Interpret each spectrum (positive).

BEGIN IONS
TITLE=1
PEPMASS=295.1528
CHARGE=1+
81.0701 91 C6H9+
171.1172 107 C13H15+
175.1116 116 C12H15O+
185.1323 167 C14H17+
189.1276 110 C13H17O+
195.1173 86 C15H15+
203.1431 240 C14H19O+ (loss of C2H4O4)
213.1275 193 C15H17O+ (loss of CH6O4)
231.1381 915 C15H19O2+ (loss of CH2O2 + H2O)
232.1416 181
249.1480 239 C15H21O3+ (loss of CH2O2)
259.1332 221 C16H19O3+ (loss of 2 H2O)
277.1426 133 C16H21O4+ (loss of H2O)
295.1508 999 precursor
END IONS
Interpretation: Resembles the [M+H]+ spectrum of parthenolide (C=C1C(=O)OC2C1CCC(C)=CCCC1(C)OC21, m/z 249.1485); the precursor differs by +CH2O2. So [M+H]+ of C16H22O5. The formula is firmer than the structure. RT 3.0 min.

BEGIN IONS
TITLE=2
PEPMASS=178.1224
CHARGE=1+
58.0656 189 C3H8N+
59.0496 39 C3H7O+
91.0542 107 C7H7+ (loss of C4H9NO)
105.0699 27 C8H9+ (loss of C3H7NO)
119.0491 415 C8H7O+ (loss of C3H9N)
119.0855 23 C9H11+ (loss of C2H5NO)
120.0524 39
128.9509 32
133.1009 21 C10H13+ (loss of CH3NO)
137.0596 46
145.0278 20
149.0232 41
161.0959 21 C11H13O+ (loss of NH3)
178.1226 999 precursor
END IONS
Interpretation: Composition C11H16NO+; not identified further. Estimated probability 1.00. RT 2.8 min.
Candidates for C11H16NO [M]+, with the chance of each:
  (2-formylphenyl)methyl-trimethylazanium, C[N+](C)(C)Cc1ccccc1C=O: 16%
  trimethyl(phenacyl)azanium, C[N+](C)(C)CC(=O)c1ccccc1: 9%
  (3-formylphenyl)methyl-trimethylazanium, C[N+](C)(C)Cc1cccc(C=O)c1: 6%
  not listed: 69%

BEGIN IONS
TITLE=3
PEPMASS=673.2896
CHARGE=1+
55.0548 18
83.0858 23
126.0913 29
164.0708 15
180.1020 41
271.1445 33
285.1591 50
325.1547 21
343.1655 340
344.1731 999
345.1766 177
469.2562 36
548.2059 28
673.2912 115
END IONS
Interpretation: Not annotated. RT 2.9 min.

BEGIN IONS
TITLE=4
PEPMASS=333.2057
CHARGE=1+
81.0700 380 C6H9+
95.0856 431 C7H11+
107.0855 556 C8H11+
109.1012 418 C8H13+
119.0855 389 C9H11+
121.1012 413
130.0651 746
147.1168 368 C11H15+
149.0961 613 C10H13O+
255.1128 365
269.1899 830 C19H25O+ (loss of CH2O2 + H2O)
287.2003 429 C19H27O2+ (loss of CH2O2)
315.1954 628 C20H27O3+ (loss of H2O)
333.2058 999 precursor
END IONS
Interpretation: Composition C20H29O4+; not identified further. Estimated probability 1.00. RT 3.0 min.

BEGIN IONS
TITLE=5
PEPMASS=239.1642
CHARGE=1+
67.0546 740 C5H7+
69.0703 499 C5H9+
71.0859 391
87.0442 695 C4H7O2+
95.0855 660 C7H11+
109.1012 621 C8H13+
113.0597 413 C6H9O2+
115.0390 437 C5H7O3+
119.0856 579 C9H11+
123.0805 537 C8H11O+
175.1483 427 C13H19+ (loss of CH2O2 + H2O)
180.1381 532
193.1587 521 C13H21O+ (loss of CH2O2)
221.1538 999 C14H21O2+ (loss of H2O)
END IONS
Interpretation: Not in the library, but it fragments like 1-methyl-4-(6-methylhept-5-en-2-yl)-2,3-dioxabicyclo[2.2.2]oct-5-ene (CC(C)=CCCC(C)C12C=CC(C)(CC1)OO2) offset by +1.9793 = +O -CH2. So [M+H]+ of C14H22O3. Treat the relationship as a lead only. RT 2.9 min.

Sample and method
Source: Rattus norvegicus
Instrument: Q Exactive
Run details: material: feces
Dataset: ONR RatStudy
